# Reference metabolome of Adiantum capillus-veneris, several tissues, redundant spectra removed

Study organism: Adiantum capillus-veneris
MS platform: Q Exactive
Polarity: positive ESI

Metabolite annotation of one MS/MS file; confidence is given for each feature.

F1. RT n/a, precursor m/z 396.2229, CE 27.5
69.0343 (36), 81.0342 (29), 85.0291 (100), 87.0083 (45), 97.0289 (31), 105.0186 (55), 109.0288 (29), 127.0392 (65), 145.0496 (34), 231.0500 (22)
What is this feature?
C17H34NO9+; most likely C17H30O9 as [M+NH4]+. No structure assigned. Likely class: Fatty Acyls. Estimated probability 0.96.
Possible structures for C17H30O9 [M+NH4]+ (probability): CCCCCCCCOC1OC(COC(=O)CC(=O)O)C(O)C(O)C1O (in silico) (0.17) | other (0.83)
Assigned peaks: 69.0343: C4H5O+ | 81.0342: C5H5O+ | 85.0291: C4H5O2+ | 87.0083: C3H3O3+ | 97.0289: C5H5O2+ | 105.0186: C3H5O4+ | 109.0288: C6H5O2+ | 127.0392: C6H7O3+ | 145.0496: C6H9O4+

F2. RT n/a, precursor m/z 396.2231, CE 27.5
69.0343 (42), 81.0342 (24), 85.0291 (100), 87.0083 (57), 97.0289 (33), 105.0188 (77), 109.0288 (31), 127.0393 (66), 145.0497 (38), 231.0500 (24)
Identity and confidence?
C17H34NO9+; most likely C17H30O9 as [M+NH4]+. No structure assigned. Estimated probability 0.98.
Possible structures for C17H30O9 [M+NH4]+ (probability): CCCCCCCCOC1OC(COC(=O)CC(=O)O)C(O)C(O)C1O (in silico) (0.17) | other (0.83)
Assigned peaks: 69.0343: C4H5O+ | 81.0342: C5H5O+ | 85.0291: C4H5O2+ | 87.0083: C3H3O3+ | 97.0289: C5H5O2+ | 105.0188: C3H5O4+ | 109.0288: C6H5O2+ | 127.0393: C6H7O3+ | 145.0497: C6H9O4+

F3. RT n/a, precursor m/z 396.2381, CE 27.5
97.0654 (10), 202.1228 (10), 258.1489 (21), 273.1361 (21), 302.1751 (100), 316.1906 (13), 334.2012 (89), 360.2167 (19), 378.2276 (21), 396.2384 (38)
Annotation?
Ion formula C21H34NO6+; adduct and structure open. Estimated probability 0.93.
Assigned peaks: 97.0654: C6H9O+ | 202.1228: C13H16NO+ | 302.1751: C18H24NO3+ | 316.1906: C19H26NO3+ | 334.2012: C19H28NO4+ | 360.2167: C21H30NO4+ | 378.2276: C21H32NO5+ | 396.2384: C21H34NO6+ precursor

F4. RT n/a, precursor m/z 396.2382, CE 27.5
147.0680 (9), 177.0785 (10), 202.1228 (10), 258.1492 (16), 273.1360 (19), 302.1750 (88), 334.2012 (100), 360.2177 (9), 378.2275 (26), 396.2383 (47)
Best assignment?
Ion formula C21H34NO6+; adduct and structure open. Estimated probability 0.93.
Assigned peaks: 177.0785: C10H11NO2+• | 202.1228: C13H16NO+ | 302.1750: C18H24NO3+ | 334.2012: C19H28NO4+ | 360.2177: C21H30NO4+ | 378.2275: C21H32NO5+ | 396.2383: C21H34NO6+ precursor

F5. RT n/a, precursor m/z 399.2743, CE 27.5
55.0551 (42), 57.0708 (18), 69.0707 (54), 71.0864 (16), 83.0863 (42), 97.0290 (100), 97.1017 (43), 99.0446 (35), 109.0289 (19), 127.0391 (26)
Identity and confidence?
Ion formula C22H39O6+; adduct and structure open. Estimated probability 0.97.
Assigned peaks: 55.0551: C4H7+ | 57.0708: C4H9+ | 69.0707: C5H9+ | 71.0864: C5H11+ | 83.0863: C6H11+ | 97.0290: C5H5O2+ | 97.1017: C7H13+ | 99.0446: C5H7O2+ | 109.0289: C6H5O2+ | 127.0391: C6H7O3+

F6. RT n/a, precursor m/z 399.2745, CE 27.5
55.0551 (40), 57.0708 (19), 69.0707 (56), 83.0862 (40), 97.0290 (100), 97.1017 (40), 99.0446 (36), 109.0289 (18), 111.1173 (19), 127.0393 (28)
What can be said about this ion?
Ion formula C22H39O6+; adduct and structure open. Estimated probability 0.97.
Assigned peaks: 55.0551: C4H7+ | 57.0708: C4H9+ | 69.0707: C5H9+ | 83.0862: C6H11+ | 97.0290: C5H5O2+ | 97.1017: C7H13+ | 99.0446: C5H7O2+ | 109.0289: C6H5O2+ | 111.1173: C8H15+ | 127.0393: C6H7O3+

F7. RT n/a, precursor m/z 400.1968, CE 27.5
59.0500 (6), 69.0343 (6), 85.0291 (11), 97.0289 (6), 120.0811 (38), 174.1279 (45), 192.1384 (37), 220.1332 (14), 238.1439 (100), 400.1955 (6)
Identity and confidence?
C19H30NO8+; most likely C19H29NO8 as [M+H]+. No structure assigned. Likely class: Carboxylic acids and derivatives. Estimated probability 0.99.
Assigned peaks: 59.0500: C3H7O+ | 69.0343: C4H5O+ | 85.0291: C4H5O2+ | 97.0289: C5H5O2+ | 120.0811: C8H10N+ | 174.1279: C12H16N+ | 192.1384: C12H18NO+ | 220.1332: C13H18NO2+ | 238.1439: C13H20NO3+ | 400.1955: C19H30NO8+ precursor

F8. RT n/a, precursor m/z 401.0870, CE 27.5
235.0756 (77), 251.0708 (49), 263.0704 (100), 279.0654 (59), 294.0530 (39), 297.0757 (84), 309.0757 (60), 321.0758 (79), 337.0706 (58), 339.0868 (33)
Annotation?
Precursor ion composition C20H17O9+; no structure assigned.
Assigned peaks: 235.0756: C16H11O2+ | 251.0708: C16H11O3+ | 263.0704: C17H11O3+ | 279.0654: C17H11O4+ | 294.0530: C17H10O5+• | 297.0757: C17H13O5+ | 309.0757: C18H13O5+ | 321.0758: C19H13O5+ | 337.0706: C19H13O6+ | 339.0868: C19H15O6+
